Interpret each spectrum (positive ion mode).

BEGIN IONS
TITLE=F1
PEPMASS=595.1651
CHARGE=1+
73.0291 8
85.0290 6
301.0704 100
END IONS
The ion is C27H31O15+. Likely class: Flavonoids. Estimated probability 1.00. Energy setting: 27.5.
Fragment ions: m/z 301.0704 C16H13O6+ | m/z 85.0290 C4H5O2+ | m/z 73.0291 C3H5O2+

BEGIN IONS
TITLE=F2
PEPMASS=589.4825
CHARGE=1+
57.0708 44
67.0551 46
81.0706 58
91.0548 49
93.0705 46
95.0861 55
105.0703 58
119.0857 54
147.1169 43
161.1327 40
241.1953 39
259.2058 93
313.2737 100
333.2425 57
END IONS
Ion C37H65O5+, likely [M+H]+ of C37H64O5; structure open. Likely class: Glycerolipids. Estimated probability 0.92. Energy setting: 27.5.
Fragment ions: m/z 333.2425 C21H33O3+ | m/z 313.2737 C19H37O3+ | m/z 259.2058 C18H27O+ | m/z 241.1953 C18H25+ | m/z 161.1327 C12H17+ | m/z 147.1169 C11H15+ | m/z 119.0857 C9H11+ | m/z 105.0703 C8H9+ | m/z 95.0861 C7H11+ | m/z 93.0705 C7H9+ | m/z 91.0548 C7H7+ | m/z 81.0706 C6H9+ | m/z 67.0551 C5H7+ | m/z 57.0708 C4H9+

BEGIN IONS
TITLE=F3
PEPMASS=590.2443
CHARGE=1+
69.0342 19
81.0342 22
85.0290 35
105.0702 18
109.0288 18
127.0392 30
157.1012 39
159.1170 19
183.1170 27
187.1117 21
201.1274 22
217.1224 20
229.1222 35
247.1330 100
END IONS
Ion C26H40NO14+, likely [M+NH4]+ of C26H36O14; structure open. Likely class: Prenol lipids. Estimated probability 0.98. Energy setting: 27.5.
Fragment ions: m/z 247.1330 C15H19O3+ | m/z 229.1222 C15H17O2+ | m/z 217.1224 C14H17O2+ | m/z 201.1274 C14H17O+ | m/z 187.1117 C13H15O+ | m/z 183.1170 C14H15+ | m/z 159.1170 C12H15+ | m/z 157.1012 C12H13+ | m/z 127.0392 C6H7O3+ | m/z 109.0288 C6H5O2+ | m/z 105.0702 C8H9+ | m/z 85.0290 C4H5O2+ | m/z 81.0342 C5H5O+ | m/z 69.0342 C4H5O+

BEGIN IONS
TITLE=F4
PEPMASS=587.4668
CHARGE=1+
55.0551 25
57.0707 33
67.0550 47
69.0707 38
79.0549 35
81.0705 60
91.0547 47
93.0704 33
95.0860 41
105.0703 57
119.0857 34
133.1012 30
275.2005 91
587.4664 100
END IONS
The ion is C37H63O5+. Estimated probability 0.95. Energy setting: 27.5.
Fragment ions: m/z 587.4664 precursor | m/z 275.2005 C18H27O2+ | m/z 133.1012 C10H13+ | m/z 119.0857 C9H11+ | m/z 105.0703 C8H9+ | m/z 95.0860 C7H11+ | m/z 93.0704 C7H9+ | m/z 91.0547 C7H7+ | m/z 81.0705 C6H9+ | m/z 79.0549 C6H7+ | m/z 69.0707 C5H9+ | m/z 67.0550 C5H7+ | m/z 57.0707 C4H9+ | m/z 55.0551 C4H7+

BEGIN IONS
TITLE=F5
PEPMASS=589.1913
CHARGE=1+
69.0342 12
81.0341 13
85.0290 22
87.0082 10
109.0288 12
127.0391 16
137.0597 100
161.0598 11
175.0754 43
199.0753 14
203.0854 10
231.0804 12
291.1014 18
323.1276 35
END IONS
The ion is C29H33O13+. Estimated probability 0.99. Energy setting: 27.5.
Fragment ions: m/z 323.1276 C20H19O4+ | m/z 291.1014 C19H15O3+ | m/z 231.0804 C17H11O+ | m/z 203.0854 C16H11+ | m/z 199.0753 C13H11O2+ | m/z 175.0754 C11H11O2+ | m/z 161.0598 C10H9O2+ | m/z 137.0597 C8H9O2+ | m/z 127.0391 C6H7O3+ | m/z 109.0288 C6H5O2+ | m/z 87.0082 C3H3O3+ | m/z 85.0290 C4H5O2+ | m/z 81.0341 C5H5O+ | m/z 69.0342 C4H5O+

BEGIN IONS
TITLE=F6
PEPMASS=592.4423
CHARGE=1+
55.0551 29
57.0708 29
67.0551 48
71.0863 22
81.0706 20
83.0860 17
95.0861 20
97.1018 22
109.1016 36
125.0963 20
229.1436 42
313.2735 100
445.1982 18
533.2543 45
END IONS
Ion C31H62NO9+, likely [M+NH4]+ of C31H58O9; structure open. Estimated probability 0.94. Energy setting: 27.5.
Fragment ions: m/z 313.2735 C19H37O3+ | m/z 229.1436 C12H21O4+ | m/z 125.0963 C8H13O+ | m/z 109.1016 C8H13+ | m/z 97.1018 C7H13+ | m/z 95.0861 C7H11+ | m/z 83.0860 C6H11+ | m/z 81.0706 C6H9+ | m/z 71.0863 C5H11+ | m/z 67.0551 C5H7+ | m/z 57.0708 C4H9+ | m/z 55.0551 C4H7+

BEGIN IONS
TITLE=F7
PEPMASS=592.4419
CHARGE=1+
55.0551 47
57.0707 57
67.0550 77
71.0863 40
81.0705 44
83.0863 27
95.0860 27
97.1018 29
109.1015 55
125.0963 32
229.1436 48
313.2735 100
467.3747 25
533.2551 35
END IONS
Ion C31H62NO9+, likely [M+NH4]+ of C31H58O9; structure open. Estimated probability 0.96. Energy setting: 27.5.
Fragment ions: m/z 467.3747 C28H51O5+ (loss of C3H11NO4) | m/z 313.2735 C19H37O3+ | m/z 229.1436 C12H21O4+ | m/z 125.0963 C8H13O+ | m/z 109.1015 C8H13+ | m/z 97.1018 C7H13+ | m/z 95.0860 C7H11+ | m/z 83.0863 C6H11+ | m/z 81.0705 C6H9+ | m/z 71.0863 C5H11+ | m/z 67.0550 C5H7+ | m/z 57.0707 C4H9+ | m/z 55.0551 C4H7+

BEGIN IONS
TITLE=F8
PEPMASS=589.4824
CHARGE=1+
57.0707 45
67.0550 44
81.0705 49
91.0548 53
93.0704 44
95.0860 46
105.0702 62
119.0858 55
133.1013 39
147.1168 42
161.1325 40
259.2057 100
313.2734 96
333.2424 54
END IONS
Ion C37H65O5+, likely [M+H]+ of C37H64O5; structure open. Likely class: Glycerolipids. Estimated probability 0.92. Energy setting: 27.5.
Fragment ions: m/z 333.2424 C21H33O3+ | m/z 313.2734 C19H37O3+ | m/z 259.2057 C18H27O+ | m/z 161.1325 C12H17+ | m/z 147.1168 C11H15+ | m/z 133.1013 C10H13+ | m/z 119.0858 C9H11+ | m/z 105.0702 C8H9+ | m/z 95.0860 C7H11+ | m/z 93.0704 C7H9+ | m/z 91.0548 C7H7+ | m/z 81.0705 C6H9+ | m/z 67.0550 C5H7+ | m/z 57.0707 C4H9+

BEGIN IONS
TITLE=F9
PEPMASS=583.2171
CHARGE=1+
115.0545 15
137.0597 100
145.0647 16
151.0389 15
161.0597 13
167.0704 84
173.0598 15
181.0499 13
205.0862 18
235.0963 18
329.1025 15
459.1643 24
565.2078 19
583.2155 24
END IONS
The ion is C31H35O11+. Estimated probability 1.00. Energy setting: 27.5.
Fragment ions: m/z 583.2155 precursor | m/z 565.2078 C31H33O10+ (loss of H2O) | m/z 459.1643 C24H27O9+ (loss of C7H8O2) | m/z 329.1025 C18H17O6+ | m/z 235.0963 C13H15O4+ | m/z 205.0862 C12H13O3+ | m/z 181.0499 C9H9O4+ | m/z 173.0598 C11H9O2+ | m/z 167.0704 C9H11O3+ | m/z 161.0597 C10H9O2+ | m/z 151.0389 C8H7O3+ | m/z 145.0647 C10H9O+ | m/z 137.0597 C8H9O2+ | m/z 115.0545 C9H7+

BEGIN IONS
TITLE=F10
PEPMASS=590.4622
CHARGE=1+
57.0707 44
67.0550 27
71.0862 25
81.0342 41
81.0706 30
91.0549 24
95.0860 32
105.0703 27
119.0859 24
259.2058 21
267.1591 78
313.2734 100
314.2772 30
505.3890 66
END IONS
Ion C32H64NO8+, likely [M+NH4]+ of C32H60O8; structure open. Estimated probability 0.92. Energy setting: 27.5.
Fragment ions: m/z 505.3890 C31H53O5+ (loss of CH11NO3) | m/z 313.2734 C19H37O3+ | m/z 267.1591 C15H23O4+ | m/z 259.2058 C18H27O+ | m/z 119.0859 C9H11+ | m/z 105.0703 C8H9+ | m/z 95.0860 C7H11+ | m/z 91.0549 C7H7+ | m/z 81.0706 C6H9+ | m/z 81.0342 C5H5O+ | m/z 71.0862 C5H11+ | m/z 67.0550 C5H7+ | m/z 57.0707 C4H9+

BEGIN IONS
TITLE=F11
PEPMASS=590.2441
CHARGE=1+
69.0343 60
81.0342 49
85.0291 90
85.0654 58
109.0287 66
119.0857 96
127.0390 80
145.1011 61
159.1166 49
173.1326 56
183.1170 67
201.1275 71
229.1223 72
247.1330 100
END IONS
Ion C26H40NO14+, likely [M+NH4]+ of C26H36O14; structure open. Likely class: Prenol lipids. Estimated probability 0.98. Energy setting: 27.5.
Fragment ions: m/z 247.1330 C15H19O3+ | m/z 229.1223 C15H17O2+ | m/z 201.1275 C14H17O+ | m/z 183.1170 C14H15+ | m/z 173.1326 C13H17+ | m/z 159.1166 C12H15+ | m/z 145.1011 C11H13+ | m/z 127.0390 C6H7O3+ | m/z 119.0857 C9H11+ | m/z 109.0287 C6H5O2+ | m/z 85.0654 C5H9O+ | m/z 85.0291 C4H5O2+ | m/z 81.0342 C5H5O+ | m/z 69.0343 C4H5O+

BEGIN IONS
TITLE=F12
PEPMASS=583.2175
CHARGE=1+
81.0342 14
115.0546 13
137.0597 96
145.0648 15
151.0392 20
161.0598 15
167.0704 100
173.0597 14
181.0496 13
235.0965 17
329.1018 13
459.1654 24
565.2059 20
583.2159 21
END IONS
The ion is C31H35O11+. Estimated probability 1.00. Energy setting: 27.5.
Fragment ions: m/z 583.2159 precursor | m/z 565.2059 C31H33O10+ (loss of H2O) | m/z 459.1654 C24H27O9+ (loss of C7H8O2) | m/z 329.1018 C18H17O6+ | m/z 235.0965 C13H15O4+ | m/z 181.0496 C9H9O4+ | m/z 173.0597 C11H9O2+ | m/z 167.0704 C9H11O3+ | m/z 161.0598 C10H9O2+ | m/z 151.0392 C8H7O3+ | m/z 145.0648 C10H9O+ | m/z 137.0597 C8H9O2+ | m/z 115.0546 C9H7+ | m/z 81.0342 C5H5O+

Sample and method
Source given for the study: Liriodendron chinense
Acquired on: Q Exactive
Data set: Reference metabolome of Liriodendron chinense, several tissues, redundant spectra removed
